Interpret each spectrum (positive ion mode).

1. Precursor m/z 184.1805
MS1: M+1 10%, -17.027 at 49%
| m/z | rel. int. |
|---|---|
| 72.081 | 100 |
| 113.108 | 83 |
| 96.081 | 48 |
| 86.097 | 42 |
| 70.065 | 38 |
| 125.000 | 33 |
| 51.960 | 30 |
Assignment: Composition C10H22N3+; not identified further. Retention time: 10.3 min. Collision energy 50.
Peak formulas, by exact mass: 70.065 = C4H8N+ (loss of C6H14N2) | 72.081 = C4H10N+ (loss of C6H12N2) | 86.097 = C5H12N+ (loss of C5H10N2) | 96.081 = C6H10N+ (loss of C4H12N2) | 113.108 = C6H13N2+ (loss of C4H9N)

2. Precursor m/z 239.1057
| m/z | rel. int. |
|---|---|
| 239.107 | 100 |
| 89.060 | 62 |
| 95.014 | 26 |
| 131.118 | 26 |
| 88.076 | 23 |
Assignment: Best structure, with high confidence: 4-(2-Hydroxyethyl)-1-piperazineethanesulfonic acid, O=S(=O)(O)CCN1CCN(CCO)CC1 (C8H18N2O4S, [M+H]+). Retention time: 10.3 min. Collision energy 50.
Peak formulas, by exact mass: 88.076 = C4H10NO+ (loss of C4H9NO3S) | 89.060 = C4H9O2+ (loss of C4H10N2O2S) | 131.118 = C6H15N2O+ (piece *N1CCN(CCO)CC1) | 239.107 = precursor
Candidates for C8H18N2O4S [M+H]+, with the chance of each: 96% 4-(2-Hydroxyethyl)-1-piperazineethanesulfonic acid, O=S(=O)(O)CCN1CCN(CCO)CC1 | 4% none of these

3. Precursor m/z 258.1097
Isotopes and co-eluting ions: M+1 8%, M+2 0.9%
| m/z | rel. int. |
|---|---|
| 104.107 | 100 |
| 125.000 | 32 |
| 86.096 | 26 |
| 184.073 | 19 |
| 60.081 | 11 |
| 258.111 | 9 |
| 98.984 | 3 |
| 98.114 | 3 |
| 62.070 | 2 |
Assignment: Neutral formula C8H20NO6P ([M+H]+); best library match Glycero-3-phosphocholine, SMILES C[N+](C)(C)CCOP(=O)([O-])OCC(O)CO. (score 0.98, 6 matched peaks). Retention time: 10.3 min. Collision energy 50.
Peak formulas, by exact mass: 60.081 = C3H10N+ (loss of C5H11O6P) | 86.096 = C5H12N+ (loss of C3H9O6P) | 98.984 = H4O4P+ (loss of C8H17NO2) | 104.107 = C5H14NO+ (loss of C3H7O5P) | 125.000 = C2H6O4P+ (loss of C6H15NO2) | 184.073 = C5H15NO4P+ (loss of C3H6O2) | 258.111 = precursor

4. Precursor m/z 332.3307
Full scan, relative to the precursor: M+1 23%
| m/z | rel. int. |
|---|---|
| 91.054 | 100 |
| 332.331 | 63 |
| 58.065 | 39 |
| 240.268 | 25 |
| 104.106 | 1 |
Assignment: [M]+ of C23H42N: Benzyl-dimethyl-tetradecylammonium, CCCCCCCCCCCCCC[N+](C)(C)Cc1ccccc1, or an isomer much like it. Retention time: 10.3 min. Collision energy 50.
Peak formulas, by exact mass: 58.065 = C3H8N+ | 91.054 = C7H7+ | 240.268 = C16H34N+ (loss of C7H8) | 332.331 = precursor
Candidates for C23H42N [M]+, with the chance of each: 97% Benzyl-dimethyl-tetradecylammonium, CCCCCCCCCCCCCC[N+](C)(C)Cc1ccccc1 | 3% none of these

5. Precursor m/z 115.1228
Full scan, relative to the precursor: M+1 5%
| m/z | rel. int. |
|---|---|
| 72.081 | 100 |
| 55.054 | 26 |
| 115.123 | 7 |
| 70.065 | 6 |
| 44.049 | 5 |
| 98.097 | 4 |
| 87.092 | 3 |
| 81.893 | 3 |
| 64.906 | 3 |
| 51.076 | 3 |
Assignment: C6H15N2+; most likely C6H14N2 as [M+H]+. No structure assigned. Retention time: 10.3 min. Collision energy 50.
Peak formulas, by exact mass: 44.049 = C2H6N+ (loss of C4H9N) | 55.054 = C4H7+ (loss of C2H8N2) | 70.065 = C4H8N+ (loss of C2H7N) | 72.081 = C4H10N+ (loss of C2H5N) | 98.097 = C6H12N+ (loss of NH3) | 115.123 = precursor
Candidates for C6H14N2 [M+H]+, with the chance of each: 5% 2,4,5-trimethylimidazolidine, CC1NC(C)C(C)N1 | 4% 2-methyl-1,3-diazepane, CC1NCCCCN1 | 4% N'-ethenylbutane-1,4-diamine, C=CNCCCCN | 3% 2-(aziridin-1-yl)-2-methylpropan-1-amine, CC(C)(CN)N1CC1 | 84% none of these

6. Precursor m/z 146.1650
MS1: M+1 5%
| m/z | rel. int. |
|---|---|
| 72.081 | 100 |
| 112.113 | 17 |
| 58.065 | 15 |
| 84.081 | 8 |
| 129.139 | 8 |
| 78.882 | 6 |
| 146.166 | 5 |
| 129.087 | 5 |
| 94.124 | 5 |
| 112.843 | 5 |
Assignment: spermidine, C7H19N3, [M+H]+, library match (level 2). SMILES NCCCCNCCCN. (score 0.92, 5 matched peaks). Retention time: 10.3 min. Collision energy 50.
Peak formulas, by exact mass: 58.065 = C3H8N+ (loss of C4H12N2) | 72.081 = C4H10N+ (piece *CCCCN) | 129.139 = C7H17N2+ (loss of NH3) | 146.166 = precursor

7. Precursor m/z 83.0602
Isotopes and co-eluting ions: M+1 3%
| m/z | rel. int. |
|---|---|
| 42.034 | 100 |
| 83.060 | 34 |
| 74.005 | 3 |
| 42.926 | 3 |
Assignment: Composition C4H7N2+; not identified further. Retention time: 10.3 min. Collision energy 50.
Peak formulas, by exact mass: 42.034 = C2H4N+ (loss of C2H3N) | 83.060 = precursor

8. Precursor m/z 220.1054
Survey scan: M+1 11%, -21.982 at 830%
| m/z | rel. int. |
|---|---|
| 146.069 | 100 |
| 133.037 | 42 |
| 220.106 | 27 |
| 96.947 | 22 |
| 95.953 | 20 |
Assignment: Composition C9H15N3NaO2+; not identified further. Retention time: 10.4 min. Collision energy 50.
Peak formulas, by exact mass: 133.037 = C5H6N2NaO+ (loss of C4H9NO) | 146.069 = C6H9N3Na+ (loss of C3H6O2) | 220.106 = precursor

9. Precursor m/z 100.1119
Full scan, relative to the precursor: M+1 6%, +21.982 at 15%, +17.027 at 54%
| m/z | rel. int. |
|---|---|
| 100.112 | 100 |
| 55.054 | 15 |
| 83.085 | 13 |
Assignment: Composition C6H14N+; not identified further. Retention time: 10.4 min. Collision energy 50.
Peak formulas, by exact mass: 55.054 = C4H7+ (loss of C2H7N) | 83.085 = C6H11+ (loss of NH3) | 100.112 = precursor

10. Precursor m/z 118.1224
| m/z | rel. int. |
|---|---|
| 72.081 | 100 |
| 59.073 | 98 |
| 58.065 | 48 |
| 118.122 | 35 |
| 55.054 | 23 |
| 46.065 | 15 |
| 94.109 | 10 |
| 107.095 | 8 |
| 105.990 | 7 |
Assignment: Composition C6H16NO+; not identified further. Likely class: Organonitrogen compounds. Retention time: 10.4 min. Collision energy 50.
Peak formulas, by exact mass: 46.065 = C2H8N+ (loss of C4H8O) | 55.054 = C4H7+ (loss of C2H9NO) | 58.065 = C3H8N+ (loss of C3H8O) | 72.081 = C4H10N+ (loss of C2H6O) | 118.122 = precursor
Candidates for C6H16NO [M]+, with the chance of each: 10% 2-methylcholine, CC(O)C[N+](C)(C)C | 90% none of these

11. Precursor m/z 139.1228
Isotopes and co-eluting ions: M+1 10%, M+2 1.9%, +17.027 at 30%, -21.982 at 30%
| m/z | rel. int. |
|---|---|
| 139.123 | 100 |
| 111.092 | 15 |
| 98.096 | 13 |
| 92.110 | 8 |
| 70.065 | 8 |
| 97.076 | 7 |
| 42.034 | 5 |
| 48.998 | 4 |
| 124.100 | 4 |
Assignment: Composition C8H15N2+; not identified further. Retention time: 10.4 min. Collision energy 50.
Peak formulas, by exact mass: 42.034 = C2H4N+ (loss of C6H11N) | 70.065 = C4H8N+ (loss of C4H7N) | 97.076 = C5H9N2+ (loss of C3H6) | 98.096 = C6H12N+ (loss of C2H3N) | 111.092 = C6H11N2+ (loss of C2H4) | 139.123 = precursor

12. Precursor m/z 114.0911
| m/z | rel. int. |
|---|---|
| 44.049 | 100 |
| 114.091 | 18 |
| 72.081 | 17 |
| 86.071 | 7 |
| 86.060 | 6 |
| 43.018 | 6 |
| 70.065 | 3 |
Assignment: Composition C6H12NO+; not identified further. Retention time: 10.4 min. Collision energy 50.
Peak formulas, by exact mass: 43.018 = C2H3O+ (loss of C4H9N) | 44.049 = C2H6N+ (loss of C4H6O) | 72.081 = C4H10N+ (loss of C2H2O) | 86.060 = C4H8NO+ (loss of C2H4) | 114.091 = precursor

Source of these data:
Species: Homo sapiens (uninfected)
MS platform: Thermo Orbitrap Exploris 240
Run details: health: uninfected; material: red blood cells; treatment: vehicle (DMSO); time: 12 h; chromatography: HILIC; Atlantis Premier BEH Z-HILIC (100 x 2.1mm, 1.7um)
Study: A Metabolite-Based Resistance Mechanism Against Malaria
